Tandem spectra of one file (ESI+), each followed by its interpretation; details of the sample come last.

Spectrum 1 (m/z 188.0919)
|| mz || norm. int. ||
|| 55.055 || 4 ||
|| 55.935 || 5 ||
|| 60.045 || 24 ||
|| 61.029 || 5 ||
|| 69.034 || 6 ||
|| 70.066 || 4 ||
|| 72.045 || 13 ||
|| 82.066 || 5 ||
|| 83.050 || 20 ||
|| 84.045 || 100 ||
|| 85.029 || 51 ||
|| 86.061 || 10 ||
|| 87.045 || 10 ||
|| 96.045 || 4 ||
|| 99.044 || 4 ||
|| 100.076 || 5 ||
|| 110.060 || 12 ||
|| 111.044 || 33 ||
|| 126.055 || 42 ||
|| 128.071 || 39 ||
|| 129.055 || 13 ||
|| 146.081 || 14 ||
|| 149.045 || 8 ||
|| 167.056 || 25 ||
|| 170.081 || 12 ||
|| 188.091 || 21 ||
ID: The ion is C8H14NO4+. Class: Organooxygen compounds. Observed at 53 s.
Peak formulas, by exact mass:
  55.055 C4H7+
  60.045 C2H6NO+
  61.029 C2H5O2+
  69.034 C4H5O+
  70.066 C4H8N+
  72.045 C3H6NO+
  82.066 C5H8N+
  83.050 C5H7O+
  84.045 C4H6NO+
  85.029 C4H5O2+
  86.061 C4H8NO+
  87.045 C4H7O2+
  96.045 C5H6NO+ loss of C3H8O3
  99.044 C5H7O2+ loss of C3H7NO2
  100.076 C5H10NO+ loss of C3H4O3
  110.060 C6H8NO+ loss of C2H6O3
  111.044 C6H7O2+ loss of C2H7NO2
  126.055 C6H8NO2+ loss of C2H6O2
  128.071 C6H10NO2+ loss of C2H4O2
  129.055 C6H9O3+ loss of C2H5NO
  146.081 C6H12NO3+ loss of C2H2O
  170.081 C8H12NO3+ loss of H2O
  188.091 precursor

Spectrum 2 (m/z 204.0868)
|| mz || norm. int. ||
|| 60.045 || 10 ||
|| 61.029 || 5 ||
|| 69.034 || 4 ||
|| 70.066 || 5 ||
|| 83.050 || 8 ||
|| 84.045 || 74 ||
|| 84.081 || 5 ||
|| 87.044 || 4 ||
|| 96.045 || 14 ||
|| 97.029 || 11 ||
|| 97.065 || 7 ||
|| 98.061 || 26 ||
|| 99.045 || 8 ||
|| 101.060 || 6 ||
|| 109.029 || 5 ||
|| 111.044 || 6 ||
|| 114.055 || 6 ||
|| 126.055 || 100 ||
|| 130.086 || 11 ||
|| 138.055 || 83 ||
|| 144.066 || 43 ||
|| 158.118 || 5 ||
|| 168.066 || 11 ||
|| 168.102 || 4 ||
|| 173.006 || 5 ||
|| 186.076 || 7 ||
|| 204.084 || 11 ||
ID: The ion is C8H14NO5+. Class: Organooxygen compounds. Observed at 54 s.
Peak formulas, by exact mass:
  60.045 C2H6NO+
  61.029 C2H5O2+
  69.034 C4H5O+
  70.066 C4H8N+
  83.050 C5H7O+
  84.045 C4H6NO+
  84.081 C5H10N+
  87.044 C4H7O2+
  96.045 C5H6NO+
  97.029 C5H5O2+
  97.065 C6H9O+
  98.061 C5H8NO+
  99.045 C5H7O2+
  101.060 C5H9O2+
  109.029 C6H5O2+ loss of C2H9NO3
  111.044 C6H7O2+ loss of C2H7NO3
  114.055 C5H8NO2+ loss of C3H6O3
  126.055 C6H8NO2+ loss of C2H6O3
  130.086 C6H12NO2+ loss of C2H2O3
  138.055 C7H8NO2+ loss of CH6O3
  144.066 C6H10NO3+ loss of C2H4O2
  168.066 C8H10NO3+ loss of 2 H2O
  186.076 C8H12NO4+ loss of H2O

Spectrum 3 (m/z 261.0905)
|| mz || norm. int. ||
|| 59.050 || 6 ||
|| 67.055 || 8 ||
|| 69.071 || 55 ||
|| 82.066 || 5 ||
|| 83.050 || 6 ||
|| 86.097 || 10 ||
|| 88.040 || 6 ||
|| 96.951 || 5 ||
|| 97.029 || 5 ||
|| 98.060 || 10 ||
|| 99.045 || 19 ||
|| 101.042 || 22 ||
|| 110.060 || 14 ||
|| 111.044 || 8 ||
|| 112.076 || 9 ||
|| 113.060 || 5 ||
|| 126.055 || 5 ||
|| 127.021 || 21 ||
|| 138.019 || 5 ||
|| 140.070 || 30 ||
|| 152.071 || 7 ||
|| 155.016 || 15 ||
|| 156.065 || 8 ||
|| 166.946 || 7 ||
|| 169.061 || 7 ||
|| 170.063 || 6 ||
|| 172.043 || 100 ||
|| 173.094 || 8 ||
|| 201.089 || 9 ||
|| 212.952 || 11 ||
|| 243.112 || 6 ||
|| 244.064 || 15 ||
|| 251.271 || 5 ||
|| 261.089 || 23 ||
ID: Tentative composition C10H17N2O4S+. Observed at 55 s.
Peak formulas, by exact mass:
  59.050 C3H7O+
  67.055 C5H7+
  69.071 C5H9+
  82.066 C5H8N+
  83.050 C5H7O+
  86.097 C5H12N+
  88.040 C3H6NO2+
  97.029 C5H5O2+
  98.060 C5H8NO+
  99.045 C5H7O2+
  101.042 C5H9S+
  110.060 C6H8NO+
  111.044 C6H7O2+
  112.076 C6H10NO+
  113.060 C6H9O2+
  126.055 C6H8NO2+
  127.021 C6H7OS+
  138.019 C6H4NO3+
  140.070 C7H10NO2+
  152.071 C8H10NO2+
  155.016 C7H7O2S+
  156.065 C7H10NO3+
  169.061 C7H9N2O3+ loss of C3H8OS
  170.063 C8H12NOS+ loss of C2H5NO3
  172.043 C7H10NO2S+ loss of C3H7NO2
  244.064 C10H14NO4S+ loss of NH3
  261.089 precursor

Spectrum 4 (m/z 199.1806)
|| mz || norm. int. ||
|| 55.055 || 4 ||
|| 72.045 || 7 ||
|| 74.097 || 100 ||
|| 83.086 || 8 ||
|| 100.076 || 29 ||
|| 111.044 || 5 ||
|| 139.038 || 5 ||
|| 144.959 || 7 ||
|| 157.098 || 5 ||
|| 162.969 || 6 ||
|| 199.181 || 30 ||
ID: C11H23N2O+; most likely C11H22N2O as [M+H]+. No structure assigned. Class: Organic carbonic acids and derivatives. Observed at 55 s.
Structure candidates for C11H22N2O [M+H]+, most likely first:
  3-cyclohexyl-1,1-diethylurea, CCN(CC)C(=O)NC1CCCCC1: 0.20
  not listed: 0.80
Peak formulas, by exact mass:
  55.055 C4H7+
  72.045 C3H6NO+
  74.097 C4H12N+
  83.086 C6H11+
  100.076 C5H10NO+ loss of C6H13N
  199.181 precursor

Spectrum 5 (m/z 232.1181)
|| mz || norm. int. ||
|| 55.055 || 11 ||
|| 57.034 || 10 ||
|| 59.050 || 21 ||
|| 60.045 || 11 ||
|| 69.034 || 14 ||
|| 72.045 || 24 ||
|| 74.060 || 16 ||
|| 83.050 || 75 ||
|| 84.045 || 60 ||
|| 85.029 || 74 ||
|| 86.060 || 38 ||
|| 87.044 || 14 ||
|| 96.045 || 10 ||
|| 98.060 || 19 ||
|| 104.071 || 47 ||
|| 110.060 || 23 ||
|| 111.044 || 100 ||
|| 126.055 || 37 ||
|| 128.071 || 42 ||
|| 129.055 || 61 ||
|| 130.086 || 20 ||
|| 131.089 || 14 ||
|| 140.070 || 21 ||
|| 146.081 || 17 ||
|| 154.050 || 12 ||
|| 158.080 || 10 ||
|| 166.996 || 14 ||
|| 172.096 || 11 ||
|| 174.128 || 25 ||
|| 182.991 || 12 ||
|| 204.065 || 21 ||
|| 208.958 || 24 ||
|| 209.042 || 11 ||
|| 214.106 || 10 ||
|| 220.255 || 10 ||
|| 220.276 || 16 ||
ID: The ion is C10H18NO5+. Observed at 56 s.
Peak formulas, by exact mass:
  55.055 C4H7+
  57.034 C3H5O+
  59.050 C3H7O+
  60.045 C2H6NO+
  69.034 C4H5O+
  72.045 C3H6NO+
  74.060 C3H8NO+
  83.050 C5H7O+
  84.045 C4H6NO+
  85.029 C4H5O2+
  86.060 C4H8NO+
  87.044 C4H7O2+
  96.045 C5H6NO+
  98.060 C5H8NO+
  104.071 C4H10NO2+
  110.060 C6H8NO+
  111.044 C6H7O2+
  126.055 C6H8NO2+
  128.071 C6H10NO2+
  129.055 C6H9O3+
  130.086 C6H12NO2+
  140.070 C7H10NO2+ loss of C3H8O3
  146.081 C6H12NO3+ loss of C4H6O2
  154.050 C7H8NO3+ loss of C3H10O2

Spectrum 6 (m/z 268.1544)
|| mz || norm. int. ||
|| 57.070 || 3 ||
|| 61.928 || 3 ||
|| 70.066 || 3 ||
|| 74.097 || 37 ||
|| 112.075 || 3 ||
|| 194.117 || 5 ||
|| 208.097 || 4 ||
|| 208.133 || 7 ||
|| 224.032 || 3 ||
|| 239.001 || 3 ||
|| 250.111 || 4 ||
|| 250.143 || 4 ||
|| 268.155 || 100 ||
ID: The ion is C14H22NO4+. Observed at 57 s.
Peak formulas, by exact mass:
  57.070 C4H9+
  70.066 C4H8N+
  74.097 C4H12N+
  112.075 C6H10NO+
  194.117 C11H16NO2+ loss of C3H6O2
  208.097 C11H14NO3+ loss of C3H8O
  208.133 C12H18NO2+ loss of C2H4O2
  268.155 precursor

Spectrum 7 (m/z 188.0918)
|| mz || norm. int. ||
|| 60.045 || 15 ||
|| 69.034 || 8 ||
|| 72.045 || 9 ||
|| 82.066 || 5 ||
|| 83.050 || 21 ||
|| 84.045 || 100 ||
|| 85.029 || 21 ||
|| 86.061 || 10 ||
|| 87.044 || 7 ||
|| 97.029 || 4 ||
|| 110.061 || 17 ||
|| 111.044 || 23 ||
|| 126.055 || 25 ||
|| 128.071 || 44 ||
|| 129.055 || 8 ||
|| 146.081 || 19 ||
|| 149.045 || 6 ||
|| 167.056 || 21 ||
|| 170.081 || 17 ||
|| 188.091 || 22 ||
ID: The ion is C8H14NO4+. Class: Organooxygen compounds. Observed at 58 s.
Peak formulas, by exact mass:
  60.045 C2H6NO+
  69.034 C4H5O+
  72.045 C3H6NO+
  82.066 C5H8N+
  83.050 C5H7O+
  84.045 C4H6NO+
  85.029 C4H5O2+
  86.061 C4H8NO+
  87.044 C4H7O2+
  97.029 C5H5O2+ loss of C3H9NO2
  110.061 C6H8NO+ loss of C2H6O3
  111.044 C6H7O2+ loss of C2H7NO2
  126.055 C6H8NO2+ loss of C2H6O2
  128.071 C6H10NO2+ loss of C2H4O2
  129.055 C6H9O3+ loss of C2H5NO
  146.081 C6H12NO3+ loss of C2H2O
  170.081 C8H12NO3+ loss of H2O
  188.091 precursor

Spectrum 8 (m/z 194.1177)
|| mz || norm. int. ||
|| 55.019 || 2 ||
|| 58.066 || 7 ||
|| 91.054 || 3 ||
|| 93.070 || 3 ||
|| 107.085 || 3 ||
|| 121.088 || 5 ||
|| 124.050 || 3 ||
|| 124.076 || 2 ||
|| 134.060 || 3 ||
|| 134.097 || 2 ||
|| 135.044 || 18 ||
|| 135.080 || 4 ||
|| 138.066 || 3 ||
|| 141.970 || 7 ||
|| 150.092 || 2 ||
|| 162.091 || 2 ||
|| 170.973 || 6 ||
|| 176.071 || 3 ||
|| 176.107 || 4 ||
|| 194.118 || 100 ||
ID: The ion is C11H16NO2+. Observed at 58 s.
Structure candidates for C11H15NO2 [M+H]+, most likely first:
  3,4-Methylenedioxy-N-methylamphetamine (MDMA), CNC(C)Cc1ccc2c(c1)OCO2: 0.30
  not listed: 0.70
Peak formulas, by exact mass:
  55.019 C3H3O+
  58.066 C3H8N+
  91.054 C7H7+
  93.070 C7H9+
  107.085 C8H11+ loss of C3H5NO2
  121.088 C8H11N+•
  124.076 C7H10NO+ loss of C4H6O
  134.060 C8H8NO+ loss of C3H8O
  134.097 C9H12N+ loss of C2H4O2
  135.044 C8H7O2+ loss of C3H9N
  135.080 C9H11O+ loss of C2H5NO
  150.092 C9H12NO+ loss of C2H4O
  162.091 C10H12NO+ loss of CH4O
  176.107 C11H14NO+ loss of H2O
  194.118 precursor

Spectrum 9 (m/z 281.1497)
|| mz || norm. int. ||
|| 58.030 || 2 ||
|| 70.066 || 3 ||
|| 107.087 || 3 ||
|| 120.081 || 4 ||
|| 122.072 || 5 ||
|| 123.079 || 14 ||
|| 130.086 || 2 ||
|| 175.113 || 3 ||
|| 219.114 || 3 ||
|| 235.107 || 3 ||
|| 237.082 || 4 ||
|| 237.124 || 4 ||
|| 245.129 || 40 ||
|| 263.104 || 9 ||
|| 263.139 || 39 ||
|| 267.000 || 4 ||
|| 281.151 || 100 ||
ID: The ion is C14H21N2O4+. Observed at 61 s.
Peak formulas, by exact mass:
  70.066 C4H8N+
  107.087 C8H11+
  120.081 C8H10N+
  130.086 C6H12NO2+
  175.113 C12H15O+
  219.114 C12H15N2O2+ loss of C2H6O2
  237.124 C12H17N2O3+ loss of C2H4O
  245.129 C14H17N2O2+ loss of 2 H2O
  263.139 C14H19N2O3+ loss of H2O
  281.151 precursor

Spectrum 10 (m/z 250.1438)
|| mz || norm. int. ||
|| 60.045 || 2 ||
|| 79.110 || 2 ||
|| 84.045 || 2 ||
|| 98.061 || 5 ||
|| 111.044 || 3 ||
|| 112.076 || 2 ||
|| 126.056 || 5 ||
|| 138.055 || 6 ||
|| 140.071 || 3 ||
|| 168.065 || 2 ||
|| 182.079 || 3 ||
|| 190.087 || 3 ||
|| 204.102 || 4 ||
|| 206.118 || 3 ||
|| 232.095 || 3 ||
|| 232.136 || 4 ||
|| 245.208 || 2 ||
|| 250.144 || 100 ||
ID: The ion is C14H20NO3+. Observed at 62 s.
Peak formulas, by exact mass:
  60.045 C2H6NO+
  84.045 C4H6NO+
  98.061 C5H8NO+
  111.044 C6H7O2+
  112.076 C6H10NO+
  126.056 C6H8NO2+
  138.055 C7H8NO2+
  140.071 C7H10NO2+
  190.087 C11H12NO2+ loss of C3H8O
  204.102 C12H14NO2+ loss of C2H6O
  206.118 C12H16NO2+ loss of C2H4O
  250.144 precursor

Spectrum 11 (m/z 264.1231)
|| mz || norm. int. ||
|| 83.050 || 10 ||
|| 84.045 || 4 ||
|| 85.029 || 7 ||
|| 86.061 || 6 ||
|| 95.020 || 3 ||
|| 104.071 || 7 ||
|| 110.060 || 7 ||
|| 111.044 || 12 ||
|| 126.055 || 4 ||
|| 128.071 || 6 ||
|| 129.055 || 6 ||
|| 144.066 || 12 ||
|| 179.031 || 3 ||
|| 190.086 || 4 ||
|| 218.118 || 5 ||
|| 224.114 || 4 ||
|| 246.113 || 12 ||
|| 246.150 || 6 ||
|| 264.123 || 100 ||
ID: The ion is C14H18NO4+. Observed at 63 s.
Peak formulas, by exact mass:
  83.050 C5H7O+
  84.045 C4H6NO+
  85.029 C4H5O2+
  86.061 C4H8NO+
  104.071 C4H10NO2+
  110.060 C6H8NO+
  111.044 C6H7O2+
  126.055 C6H8NO2+
  128.071 C6H10NO2+
  129.055 C6H9O3+
  144.066 C6H10NO3+
  190.086 C11H12NO2+ loss of C3H6O2
  218.118 C13H16NO2+ loss of CH2O2
  246.113 C14H16NO3+ loss of H2O
  264.123 precursor

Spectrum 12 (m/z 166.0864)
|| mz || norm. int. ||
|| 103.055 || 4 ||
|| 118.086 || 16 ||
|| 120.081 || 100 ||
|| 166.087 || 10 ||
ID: The ion is C9H12NO2+. Class: Carboxylic acids and derivatives. Observed at 63 s.
Peak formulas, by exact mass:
  103.055 C8H7+ loss of CH5NO2
  120.081 C8H10N+ loss of CH2O2
  166.087 precursor

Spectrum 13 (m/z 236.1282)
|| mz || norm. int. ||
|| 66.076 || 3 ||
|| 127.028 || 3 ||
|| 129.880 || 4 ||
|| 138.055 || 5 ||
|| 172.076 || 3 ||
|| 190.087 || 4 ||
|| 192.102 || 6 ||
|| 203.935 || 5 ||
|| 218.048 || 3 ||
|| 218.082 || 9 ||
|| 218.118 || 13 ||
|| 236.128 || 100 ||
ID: The ion is C13H18NO3+. Observed at 63 s.
Peak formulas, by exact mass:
  138.055 C7H8NO2+ loss of C6H10O
  172.076 C11H10NO+ loss of C2H8O2
  190.087 C11H12NO2+ loss of C2H6O
  192.102 C11H14NO2+ loss of C2H4O
  218.118 C13H16NO2+ loss of H2O
  236.128 precursor

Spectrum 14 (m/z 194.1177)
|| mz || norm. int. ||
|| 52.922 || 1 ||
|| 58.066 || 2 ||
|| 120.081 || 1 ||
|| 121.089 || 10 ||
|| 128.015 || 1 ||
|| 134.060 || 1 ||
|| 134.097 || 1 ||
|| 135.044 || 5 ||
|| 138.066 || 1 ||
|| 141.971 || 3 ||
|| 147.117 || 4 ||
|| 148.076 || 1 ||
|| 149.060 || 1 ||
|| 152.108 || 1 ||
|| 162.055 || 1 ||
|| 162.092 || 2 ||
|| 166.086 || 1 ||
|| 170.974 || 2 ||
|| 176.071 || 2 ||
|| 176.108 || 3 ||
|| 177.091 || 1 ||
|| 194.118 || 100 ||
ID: The ion is C11H16NO2+. Observed at 64 s.
Peak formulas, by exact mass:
  58.066 C3H8N+
  120.081 C8H10N+ loss of C3H6O2
  121.089 C8H11N+•
  134.060 C8H8NO+ loss of C3H8O
  134.097 C9H12N+ loss of C2H4O2
  135.044 C8H7O2+ loss of C3H9N
  148.076 C9H10NO+ loss of C2H6O
  149.060 C9H9O2+ loss of C2H7N
  152.108 C9H14NO+ loss of C2H2O
  162.092 C10H12NO+ loss of CH4O
  166.086 C9H12NO2+ loss of C2H4
  176.108 C11H14NO+ loss of H2O
  177.091 C11H13O2+ loss of NH3
  194.118 precursor

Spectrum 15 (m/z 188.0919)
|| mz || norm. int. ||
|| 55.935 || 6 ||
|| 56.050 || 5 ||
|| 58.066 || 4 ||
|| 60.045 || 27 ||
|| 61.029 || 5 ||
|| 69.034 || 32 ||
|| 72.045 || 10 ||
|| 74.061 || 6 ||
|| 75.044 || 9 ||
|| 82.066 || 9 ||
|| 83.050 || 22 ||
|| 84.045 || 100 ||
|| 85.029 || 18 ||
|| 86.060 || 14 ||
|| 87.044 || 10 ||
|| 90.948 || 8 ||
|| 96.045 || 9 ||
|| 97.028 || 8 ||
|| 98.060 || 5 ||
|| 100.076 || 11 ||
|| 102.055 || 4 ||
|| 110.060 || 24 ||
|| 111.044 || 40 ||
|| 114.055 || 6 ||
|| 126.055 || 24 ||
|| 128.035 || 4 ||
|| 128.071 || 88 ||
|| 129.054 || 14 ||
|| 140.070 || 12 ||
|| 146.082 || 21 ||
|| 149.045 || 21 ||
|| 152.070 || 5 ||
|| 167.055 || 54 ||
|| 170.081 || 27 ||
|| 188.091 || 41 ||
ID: The ion is C8H14NO4+. Class: Organooxygen compounds. Observed at 64 s.
Peak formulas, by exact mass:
  56.050 C3H6N+
  58.066 C3H8N+
  60.045 C2H6NO+
  61.029 C2H5O2+
  69.034 C4H5O+
  72.045 C3H6NO+
  74.061 C3H8NO+
  75.044 C3H7O2+
  82.066 C5H8N+
  83.050 C5H7O+
  84.045 C4H6NO+
  85.029 C4H5O2+
  86.060 C4H8NO+
  87.044 C4H7O2+
  96.045 C5H6NO+ loss of C3H8O3
  97.028 C5H5O2+ loss of C3H9NO2
  98.060 C5H8NO+ loss of C3H6O3
  100.076 C5H10NO+ loss of C3H4O3
  102.055 C4H8NO2+ loss of C4H6O2
  110.060 C6H8NO+ loss of C2H6O3
  111.044 C6H7O2+ loss of C2H7NO2
  114.055 C5H8NO2+ loss of C3H6O2
  126.055 C6H8NO2+ loss of C2H6O2
  128.035 C5H6NO3+ loss of C3H8O
  128.071 C6H10NO2+ loss of C2H4O2
  129.054 C6H9O3+ loss of C2H5NO
  140.070 C7H10NO2+ loss of CH4O2
  146.082 C6H12NO3+ loss of C2H2O
  170.081 C8H12NO3+ loss of H2O
  188.091 precursor

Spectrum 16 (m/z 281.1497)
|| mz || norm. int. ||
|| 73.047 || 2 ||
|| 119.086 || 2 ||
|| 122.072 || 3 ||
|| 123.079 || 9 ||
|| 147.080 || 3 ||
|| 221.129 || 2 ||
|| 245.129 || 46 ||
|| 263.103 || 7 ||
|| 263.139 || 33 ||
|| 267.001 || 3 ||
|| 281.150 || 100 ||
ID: The ion is C14H21N2O4+. Observed at 66 s.
Peak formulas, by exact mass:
  119.086 C9H11+
  147.080 C10H11O+
  221.129 C12H17N2O2+ loss of C2H4O2
  245.129 C14H17N2O2+ loss of 2 H2O
  263.139 C14H19N2O3+ loss of H2O
  281.150 precursor

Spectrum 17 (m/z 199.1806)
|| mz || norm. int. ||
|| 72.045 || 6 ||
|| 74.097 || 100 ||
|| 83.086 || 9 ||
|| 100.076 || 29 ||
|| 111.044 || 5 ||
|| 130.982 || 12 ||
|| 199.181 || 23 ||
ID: C11H23N2O+; most likely C11H22N2O as [M+H]+. No structure assigned. Class: Organic carbonic acids and derivatives. Observed at 66 s.
Structure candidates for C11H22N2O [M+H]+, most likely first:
  3-cyclohexyl-1,1-diethylurea, CCN(CC)C(=O)NC1CCCCC1: 0.20
  not listed: 0.80
Peak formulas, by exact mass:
  72.045 C3H6NO+
  74.097 C4H12N+
  83.086 C6H11+
  100.076 C5H10NO+ loss of C6H13N
  199.181 precursor

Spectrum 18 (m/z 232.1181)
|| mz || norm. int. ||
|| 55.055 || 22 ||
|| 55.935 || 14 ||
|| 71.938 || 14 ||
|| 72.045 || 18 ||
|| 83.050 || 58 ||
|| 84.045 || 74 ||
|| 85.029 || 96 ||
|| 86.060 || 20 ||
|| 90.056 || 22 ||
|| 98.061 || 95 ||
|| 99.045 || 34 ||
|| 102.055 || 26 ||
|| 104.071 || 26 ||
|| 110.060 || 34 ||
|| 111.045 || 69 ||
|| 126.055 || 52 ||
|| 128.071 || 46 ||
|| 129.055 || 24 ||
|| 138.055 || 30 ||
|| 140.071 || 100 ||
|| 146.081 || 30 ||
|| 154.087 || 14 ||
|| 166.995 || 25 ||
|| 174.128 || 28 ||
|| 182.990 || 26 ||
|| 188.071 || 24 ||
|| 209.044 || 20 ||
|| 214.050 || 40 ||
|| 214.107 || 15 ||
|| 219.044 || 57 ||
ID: The ion is C10H18NO5+. Observed at 67 s.
Structure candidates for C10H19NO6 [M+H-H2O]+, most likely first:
  3-hydroxy-N-(2,3,5-trihydroxy-6-methyloxan-4-yl)butanamide, CC(O)CC(=O)NC1C(O)C(C)OC(O)C1O: 0.08
  3-hydroxy-N-(2,4,5-trihydroxy-6-methyloxan-3-yl)butanamide, CC(O)CC(=O)NC1C(O)OC(C)C(O)C1O: 0.04
  not listed: 0.88
Peak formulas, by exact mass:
  55.055 C4H7+
  72.045 C3H6NO+
  83.050 C5H7O+
  84.045 C4H6NO+
  85.029 C4H5O2+
  86.060 C4H8NO+
  90.056 C3H8NO2+
  98.061 C5H8NO+
  99.045 C5H7O2+
  102.055 C4H8NO2+
  104.071 C4H10NO2+
  110.060 C6H8NO+
  111.045 C6H7O2+
  126.055 C6H8NO2+
  128.071 C6H10NO2+
  129.055 C6H9O3+
  138.055 C7H8NO2+ loss of C3H10O3
  140.071 C7H10NO2+ loss of C3H8O3
  146.081 C6H12NO3+ loss of C4H6O2
  154.087 C8H12NO2+ loss of C2H6O3
  214.107 C10H16NO4+ loss of H2O

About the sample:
Source given for the study: environmental samples
Mass spectrometer: Q Exactive HF
Preparation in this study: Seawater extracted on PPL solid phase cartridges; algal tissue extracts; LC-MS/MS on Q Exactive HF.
Sample metadata: material: seawater dissolved organic matter; water position: Mid_water; extract: PPL solid phase extraction; setting: kelp forest site 1
Project: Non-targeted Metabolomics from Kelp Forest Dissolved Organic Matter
